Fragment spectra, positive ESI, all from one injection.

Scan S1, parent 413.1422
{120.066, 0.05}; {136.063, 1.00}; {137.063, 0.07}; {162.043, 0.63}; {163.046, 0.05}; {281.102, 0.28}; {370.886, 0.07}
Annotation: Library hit: N6-Threonylcarbamoyladenosine; C15H20N6O8; [M+H]+; CC(O)C(NC(=O)Nc1ncnc2c1ncn2C1OC(CO)C(O)C1O)C(=O)O. Class: Purine nucleosides. It comes off at 124 s.
Peak formulas, by exact mass: 120.066 C4H10NO3+; 281.102 C10H13N6O4+

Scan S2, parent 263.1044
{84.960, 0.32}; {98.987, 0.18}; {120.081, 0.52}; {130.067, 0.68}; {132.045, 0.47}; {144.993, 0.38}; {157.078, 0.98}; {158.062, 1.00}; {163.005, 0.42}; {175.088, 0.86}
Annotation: Likely formula C13H14N2O4 ([M+H]+, ion C13H15N2O4+). It comes off at 137 s.
Peak formulas, by exact mass: 120.081 C8H10N+; 130.067 C9H8N+; 132.045 C8H6NO+; 157.078 C10H9N2+; 158.062 C10H8NO+; 175.088 C10H11N2O+ (C3H4O3 lost)
Candidates for C13H14N2O4 [M+H]+, with the chance of each: 2-acetamido-3-(2-oxo-1,3-dihydroindol-3-yl)propanoic acid, CC(=O)NC(CC1C(=O)Nc2ccccc21)C(=O)O, p=30%; CC(=O)N1C(C(=O)O)CC2(O)c3ccccc3NC12, p=15%; other, p=55%

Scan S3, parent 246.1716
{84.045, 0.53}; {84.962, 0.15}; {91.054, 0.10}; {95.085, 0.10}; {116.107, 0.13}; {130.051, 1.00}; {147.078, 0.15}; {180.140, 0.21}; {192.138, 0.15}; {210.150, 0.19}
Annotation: The ion is C12H24NO4+. It comes off at 154 s.
Peak formulas, by exact mass: 84.045 C4H6NO+; 91.054 C7H7+; 95.085 C7H11+; 116.107 C6H14NO+; 130.051 C5H8NO3+; 180.140 C11H18NO+ (CH6O3 lost); 210.150 C12H20NO2+ (2 H2O lost)

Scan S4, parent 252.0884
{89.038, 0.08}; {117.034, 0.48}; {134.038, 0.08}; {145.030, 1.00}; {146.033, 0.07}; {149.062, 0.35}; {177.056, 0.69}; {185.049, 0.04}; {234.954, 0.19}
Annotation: The ion is C12H14NO5+. It comes off at 160 s.
Peak formulas, by exact mass: 89.038 C7H5+; 117.034 C8H5O+; 145.030 C9H5O2+; 149.062 C9H9O2+; 177.056 C10H9O3+ (C2H5NO2 lost)

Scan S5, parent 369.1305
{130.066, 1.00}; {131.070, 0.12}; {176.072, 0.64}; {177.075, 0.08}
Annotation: Likely formula C16H17NO8 ([M+NH4]+, ion C16H21N2O8+). It comes off at 165 s.
Peak formulas, by exact mass: 130.066 C9H8N+; 176.072 C10H10NO2+
Candidates for C16H17NO8 [M+NH4]+, with the chance of each: O=C(O)Cc1cn(C2OC(C(=O)O)C(O)C(O)C2O)c2ccccc12 (in silico), p=13%; Indolylacetylglucuronide, O=C(Cc1c[nH]c2ccccc12)OC1OC(C(=O)O)C(O)C(O)C1O, p=5%; other, p=82%

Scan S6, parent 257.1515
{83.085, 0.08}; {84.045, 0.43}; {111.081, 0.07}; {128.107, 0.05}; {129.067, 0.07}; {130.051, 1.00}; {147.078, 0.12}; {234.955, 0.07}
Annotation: Likely formula C12H20N2O4 ([M+H]+, ion C12H21N2O4+). Class: Carboxylic acids and derivatives. It comes off at 178 s.
Peak formulas, by exact mass: 83.085 C6H11+; 84.045 C4H6NO+; 111.081 C7H11O+; 128.107 C7H14NO+; 129.067 C5H9N2O2+; 130.051 C5H8NO3+; 147.078 C5H11N2O3+
Candidates for C12H20N2O4 [M+H]+, with the chance of each: N(2)-[(2E)-3-methylhex-2-enoyl]-glutamine, CCCC(C)=CC(=O)NC(CCC(N)=O)C(=O)O, p=15%; 5-amino-2-(hept-2-enoylamino)-5-oxopentanoic acid, CCCCC=CC(=O)NC(CCC(N)=O)C(=O)O (in silico), p=14%; other, p=71%

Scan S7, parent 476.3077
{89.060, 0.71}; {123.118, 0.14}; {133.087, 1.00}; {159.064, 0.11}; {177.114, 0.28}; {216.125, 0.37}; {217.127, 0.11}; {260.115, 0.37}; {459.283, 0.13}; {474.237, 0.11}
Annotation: The ion is C20H46NO11+. Class: Organooxygen compounds. It comes off at 186 s.
Peak formulas, by exact mass: 89.060 C4H9O2+; 123.118 C9H15+; 133.087 C6H13O3+; 177.114 C8H17O4+; 216.125 C10H18NO4+; 260.115 C11H18NO6+; 459.283 C20H43O11+ (NH3 lost)

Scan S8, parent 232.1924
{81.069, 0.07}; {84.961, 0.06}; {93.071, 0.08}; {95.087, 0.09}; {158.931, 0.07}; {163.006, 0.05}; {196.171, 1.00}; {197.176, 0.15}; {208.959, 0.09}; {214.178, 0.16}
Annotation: Likely formula C12H25NO3 ([M+H]+, ion C12H26NO3+). It comes off at 188 s.
Peak formulas, by exact mass: 81.069 C6H9+; 93.071 C7H9+; 95.087 C7H11+; 196.171 C12H22NO+ (2 H2O lost)

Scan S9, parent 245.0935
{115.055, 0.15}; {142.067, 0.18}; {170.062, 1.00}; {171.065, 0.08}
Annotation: Likely formula C13H12N2O3 ([M+H]+, ion C13H13N2O3+). Class: Carboxylic acids and derivatives. It comes off at 201 s.
Peak formulas, by exact mass: 115.055 C9H7+; 142.067 C10H8N+; 170.062 C11H8NO+ (C2H5NO2 lost)
Candidates for C13H12N2O3 [M+H]+, with the chance of each: Indolyl-3-acryloylglycine, O=C(O)CNC(=O)C=Cc1c[nH]c2ccccc12, p=30%; 2-[3-(1H-indol-2-yl)prop-2-enoylamino]acetic acid, O=C(O)CNC(=O)C=Cc1cc2ccccc2[nH]1, p=18%; other, p=52%

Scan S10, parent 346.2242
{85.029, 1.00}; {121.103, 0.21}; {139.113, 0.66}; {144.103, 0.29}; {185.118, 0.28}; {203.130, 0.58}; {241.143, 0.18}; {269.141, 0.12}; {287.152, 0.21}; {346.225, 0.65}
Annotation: Lipid: CAR 10:1;O2 (C17H31NO6, [M+H]+). It comes off at 206 s.
Peak formulas, by exact mass: 85.029 C4H5O2+; 121.103 C9H13+; 139.113 C9H15O+; 144.103 C7H14NO2+; 185.118 C10H17O3+; 203.130 C10H19O4+; 241.143 C13H21O4+; 269.141 C14H21O5+ (C3H11NO lost); 287.152 C14H23O6+ (C3H9N lost); 346.225 precursor

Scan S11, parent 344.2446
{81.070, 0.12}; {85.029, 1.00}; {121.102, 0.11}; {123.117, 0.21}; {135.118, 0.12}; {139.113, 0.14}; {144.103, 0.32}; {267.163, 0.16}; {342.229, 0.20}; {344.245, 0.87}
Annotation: Fragments are those of a acylcarnitine. Mass fits CAR 11:1;O, C18H33NO5, as [M+H]+. It comes off at 208 s.
Peak formulas, by exact mass: 81.070 C6H9+; 85.029 C4H5O2+; 121.102 C9H13+; 123.117 C9H15+; 135.118 C10H15+; 139.113 C9H15O+; 144.103 C7H14NO2+; 267.163 C15H23O4+ (C3H11NO lost); 344.245 precursor

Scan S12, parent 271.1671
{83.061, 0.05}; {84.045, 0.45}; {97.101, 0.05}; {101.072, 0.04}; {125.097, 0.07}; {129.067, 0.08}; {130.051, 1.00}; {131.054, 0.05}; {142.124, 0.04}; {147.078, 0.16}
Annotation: Likely formula C13H22N2O4 ([M+H]+, ion C13H23N2O4+). It comes off at 209 s.
Peak formulas, by exact mass: 83.061 C4H7N2+; 84.045 C4H6NO+; 97.101 C7H13+; 101.072 C4H9N2O+; 125.097 C8H13O+; 129.067 C5H9N2O2+; 130.051 C5H8NO3+; 142.124 C8H16NO+; 147.078 C5H11N2O3+

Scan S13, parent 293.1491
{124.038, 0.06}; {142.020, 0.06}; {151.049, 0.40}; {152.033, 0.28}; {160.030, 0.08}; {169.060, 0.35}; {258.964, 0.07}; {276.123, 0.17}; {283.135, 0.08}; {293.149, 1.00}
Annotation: Likely formula C13H22N2O4 ([M+Na]+, ion C13H22N2NaO4+). Class: Carboxylic acids and derivatives. It comes off at 209 s.
Peak formulas, by exact mass: 124.038 C4H7NNaO2+; 151.049 C5H8N2NaO2+; 152.033 C5H7NNaO3+; 169.060 C5H10N2NaO3+; 276.123 C13H19NNaO4+ (NH3 lost); 293.149 precursor

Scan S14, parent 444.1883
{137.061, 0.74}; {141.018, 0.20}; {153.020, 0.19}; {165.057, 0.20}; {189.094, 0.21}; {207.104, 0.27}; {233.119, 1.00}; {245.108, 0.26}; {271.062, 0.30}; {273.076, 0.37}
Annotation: The ion is C20H30NO10+. It comes off at 212 s.
Peak formulas, by exact mass: 137.061 C8H9O2+; 141.018 C6H5O4+; 153.020 C7H5O4+; 165.057 C9H9O3+; 189.094 C12H13O2+; 207.104 C12H15O3+; 233.119 C14H17O3+

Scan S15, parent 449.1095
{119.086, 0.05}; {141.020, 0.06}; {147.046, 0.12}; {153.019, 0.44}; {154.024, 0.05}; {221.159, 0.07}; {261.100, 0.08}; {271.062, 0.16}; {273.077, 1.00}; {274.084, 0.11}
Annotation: The ion is C21H21O11+. Class: Flavonoids. It comes off at 213 s.
Peak formulas, by exact mass: 119.086 C9H11+; 141.020 C6H5O4+; 147.046 C9H7O2+; 153.019 C7H5O4+; 271.062 C15H11O5+; 273.077 C15H13O5+

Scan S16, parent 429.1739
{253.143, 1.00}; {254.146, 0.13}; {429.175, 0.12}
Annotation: The ion is C18H30NaO10+. It comes off at 215 s.
Peak formulas, by exact mass: 253.143 C12H22NaO4+; 429.175 precursor

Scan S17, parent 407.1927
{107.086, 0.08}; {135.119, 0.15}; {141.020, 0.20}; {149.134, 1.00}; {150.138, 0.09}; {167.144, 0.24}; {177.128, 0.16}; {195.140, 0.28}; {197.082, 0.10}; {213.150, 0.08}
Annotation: Likely formula C18H30O10 ([M+H]+, ion C18H31O10+). It comes off at 216 s.
Peak formulas, by exact mass: 107.086 C8H11+; 135.119 C10H15+; 141.020 C6H5O4+; 149.134 C11H17+; 167.144 C11H19O+; 177.128 C12H17O+; 195.140 C12H19O2+; 197.082 C10H13O4+; 213.150 C12H21O3+

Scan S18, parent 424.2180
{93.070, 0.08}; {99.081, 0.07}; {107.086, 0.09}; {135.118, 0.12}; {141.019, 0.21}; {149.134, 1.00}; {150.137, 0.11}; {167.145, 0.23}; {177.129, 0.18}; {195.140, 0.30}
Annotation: Likely formula C18H30O10 ([M+NH4]+, ion C18H34NO10+). It comes off at 216 s.
Peak formulas, by exact mass: 93.070 C7H9+; 99.081 C6H11O+; 107.086 C8H11+; 135.118 C10H15+; 141.019 C6H5O4+; 149.134 C11H17+; 167.145 C11H19O+; 177.129 C12H17O+; 195.140 C12H19O2+

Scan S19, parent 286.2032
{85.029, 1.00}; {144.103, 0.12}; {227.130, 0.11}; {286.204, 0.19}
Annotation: The ion is C15H28NO4+. Class: Fatty Acyls. It comes off at 219 s.
Peak formulas, by exact mass: 85.029 C4H5O2+; 144.103 C7H14NO2+; 227.130 C12H19O4+ (C3H9N lost); 286.204 precursor

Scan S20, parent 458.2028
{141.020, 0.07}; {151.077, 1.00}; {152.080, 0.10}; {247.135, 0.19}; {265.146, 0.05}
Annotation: Likely formula C21H28O10 ([M+NH4]+, ion C21H32NO10+). Class: Organooxygen compounds. It comes off at 224 s.
Peak formulas, by exact mass: 141.020 C6H5O4+; 151.077 C9H11O2+; 247.135 C15H19O3+; 265.146 C15H21O4+
Candidates for C21H28O10 [M+NH4]+, with the chance of each: gamma-CEHC glucuronide, Cc1c(OC2OC(C(=O)O)C(O)C(O)C2O)cc2c(c1C)OC(C)(CCC(=O)O)CC2, p=45%; other, p=55%

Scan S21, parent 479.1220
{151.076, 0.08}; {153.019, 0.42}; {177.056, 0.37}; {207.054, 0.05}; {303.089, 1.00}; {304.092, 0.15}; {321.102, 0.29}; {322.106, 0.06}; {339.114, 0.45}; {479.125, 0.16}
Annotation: The ion is C22H23O12+. Class: Flavonoids. It comes off at 225 s.
Peak formulas, by exact mass: 151.076 C9H11O2+; 153.019 C7H5O4+; 177.056 C10H9O3+; 303.089 C16H15O6+; 339.114 C16H19O8+; 479.125 precursor

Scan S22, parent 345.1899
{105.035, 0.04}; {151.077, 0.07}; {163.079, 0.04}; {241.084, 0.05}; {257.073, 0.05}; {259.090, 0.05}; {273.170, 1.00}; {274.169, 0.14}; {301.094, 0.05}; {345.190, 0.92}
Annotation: Likely formula C15H30O7 ([M+Na]+, ion C15H30NaO7+). It comes off at 228 s.
Peak formulas, by exact mass: 105.035 C7H5O+; 151.077 C9H11O2+; 345.190 precursor
Candidates for C15H30O7 [M+Na]+, with the chance of each: CCCCOCCOCCOCCOCCOCCC(=O)O, p=26%; CC(O)COC(C)COC(C)COC(C)COCCC(=O)O, p=7%; CC(O)COC(C)COC(C)COC(C)COC(C)C(=O)O (in silico), p=6%; other, p=61%

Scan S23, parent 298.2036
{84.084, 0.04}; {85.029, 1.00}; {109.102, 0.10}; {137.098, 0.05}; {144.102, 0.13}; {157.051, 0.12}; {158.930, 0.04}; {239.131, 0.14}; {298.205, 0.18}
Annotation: [M+H]+ of CAR 9:2, C16H27NO4 (rule-based lipid annotation). It comes off at 229 s.
Peak formulas, by exact mass: 85.029 C4H5O2+; 109.102 C8H13+; 137.098 C9H13O+; 144.102 C7H14NO2+; 157.051 C7H9O4+; 239.131 C13H19O4+ (C3H9N lost); 298.205 precursor

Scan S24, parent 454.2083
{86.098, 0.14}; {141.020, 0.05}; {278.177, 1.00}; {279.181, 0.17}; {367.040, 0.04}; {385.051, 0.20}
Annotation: Likely formula C22H31NO9 ([M+H]+, ion C22H32NO9+). Class: Organooxygen compounds. It comes off at 229 s.
Peak formulas, by exact mass: 86.098 C5H12N+; 141.020 C6H5O4+; 278.177 C16H24NO3+
Candidates for C22H31NO9 [M+H]+, with the chance of each: O=C(O)C1OC(Oc2cc(CCCCC(=O)N3CCCCC3)ccc2O)C(O)C(O)C1O (in silico), p=12%; O=C(O)C1OC(Oc2ccc(CCCCC(=O)N3CCCCC3)cc2O)C(O)C(O)C1O (in silico), p=10%; other, p=78%

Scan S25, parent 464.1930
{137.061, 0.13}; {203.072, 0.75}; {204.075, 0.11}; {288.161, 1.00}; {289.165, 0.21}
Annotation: Likely formula C23H29NO9 ([M+H]+, ion C23H30NO9+). It comes off at 240 s.
Peak formulas, by exact mass: 137.061 C8H9O2+; 203.072 C12H11O3+; 288.161 C17H22NO3+
Candidates for C23H29NO9 [M+H]+, with the chance of each: COc1cc(C=CC=CC(=O)N2CCCCC2)ccc1OC1OC(C(=O)O)C(O)C(O)C1O (in silico), p=21%; COc1ccc(C=CC=CC(=O)N2CCCCC2)cc1OC1OC(C(=O)O)C(O)C(O)C1O (in silico), p=3%; other, p=76%

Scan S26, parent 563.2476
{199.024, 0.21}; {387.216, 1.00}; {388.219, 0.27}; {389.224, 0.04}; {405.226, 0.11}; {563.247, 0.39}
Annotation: Likely formula C27H40O11 ([M+Na]+, ion C27H40NaO11+). It comes off at 245 s.
Peak formulas, by exact mass: 387.216 C21H32NaO5+; 563.247 precursor
Candidates for C27H40O11 [M+Na]+, with the chance of each: Tetrahydroaldosterone-3-glucuronide, CC12CCC(OC3OC(C(=O)O)C(O)C(O)C3O)CC1CCC1C2C2CC3(C(O)O2)C(C(=O)CO)CCC13, p=16%; CC12CCC(O)CC1CCC1C2C(=O)CC2(C)C1CCC2(O)C(=O)COC1OC(C(=O)O)C(O)C(O)C1O, p=12%; other, p=72%

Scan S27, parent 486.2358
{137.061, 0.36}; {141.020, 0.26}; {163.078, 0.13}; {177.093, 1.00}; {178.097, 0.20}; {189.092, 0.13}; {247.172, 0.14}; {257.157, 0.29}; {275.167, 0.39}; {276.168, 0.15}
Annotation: Likely formula C23H32O10 ([M+NH4]+, ion C23H36NO10+). It comes off at 262 s.
Peak formulas, by exact mass: 137.061 C8H9O2+; 141.020 C6H5O4+; 163.078 C10H11O2+; 177.093 C11H13O2+; 189.092 C12H13O2+; 247.172 C16H23O2+; 257.157 C17H21O2+; 275.167 C17H23O3+

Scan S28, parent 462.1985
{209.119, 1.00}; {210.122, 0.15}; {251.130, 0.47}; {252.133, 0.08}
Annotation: Likely formula C20H28O11 ([M+NH4]+, ion C20H32NO11+). It comes off at 283 s.
Peak formulas, by exact mass: 209.119 C12H17O3+; 251.130 C14H19O4+

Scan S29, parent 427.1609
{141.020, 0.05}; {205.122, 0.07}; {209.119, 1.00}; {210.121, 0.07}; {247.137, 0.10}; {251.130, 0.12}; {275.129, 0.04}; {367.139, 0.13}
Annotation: The ion is C20H27O10+. It comes off at 288 s.
Peak formulas, by exact mass: 141.020 C6H5O4+; 205.122 C13H17O2+; 209.119 C12H17O3+; 247.137 C15H19O3+; 251.130 C14H19O4+; 275.129 C16H19O4+; 367.139 C18H23O8+ (C2H4O2 lost)

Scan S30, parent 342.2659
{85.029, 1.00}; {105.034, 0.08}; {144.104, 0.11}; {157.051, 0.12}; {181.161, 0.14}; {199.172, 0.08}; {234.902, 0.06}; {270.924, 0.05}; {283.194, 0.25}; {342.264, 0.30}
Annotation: acylcarnitine; CAR 12:1; C19H35NO4; [M+H]+. It comes off at 317 s.
Peak formulas, by exact mass: 85.029 C4H5O2+; 105.034 C7H5O+; 144.104 C7H14NO2+; 157.051 C7H9O4+; 181.161 C12H21O+; 199.172 C12H23O2+; 283.194 C16H27O4+ (C3H9N lost); 342.264 precursor

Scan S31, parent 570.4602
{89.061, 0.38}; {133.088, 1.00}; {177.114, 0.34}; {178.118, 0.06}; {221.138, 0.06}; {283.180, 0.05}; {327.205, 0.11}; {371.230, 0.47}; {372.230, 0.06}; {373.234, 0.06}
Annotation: Likely formula C29H60O9 ([M+NH4]+, ion C29H64NO9+). Class: Organooxygen compounds. It comes off at 457 s.
Peak formulas, by exact mass: 89.061 C4H9O2+; 133.088 C6H13O3+; 177.114 C8H17O4+; 221.138 C10H21O5+; 327.205 C14H31O8+; 371.230 C16H35O9+
Candidates for C29H60O9 [M+NH4]+, with the chance of each: CCCCCCCCCCCC(C)OCCOCCOCCOCCOCCOCCOCCOCCO, p=26%; CCCCCCCCCCCCCOCCOCCOCCOCCOCCOCCOCCOCCO, p=14%; CCCCCCCCCCC(CC)OCCOCCOCCOCCOCCOCCOCCOCCO (in silico), p=4%; CCCCCCC(CCCCCC)OCCOCCOCCOCCOCCOCCOCCOCCO (in silico), p=3%; other, p=53%

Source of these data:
Organism: Homo sapiens
Mass spectrometer: impact
Clinical group: type 1 diabetes
Method: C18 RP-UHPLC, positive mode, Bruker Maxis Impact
Material: Urine
Dataset: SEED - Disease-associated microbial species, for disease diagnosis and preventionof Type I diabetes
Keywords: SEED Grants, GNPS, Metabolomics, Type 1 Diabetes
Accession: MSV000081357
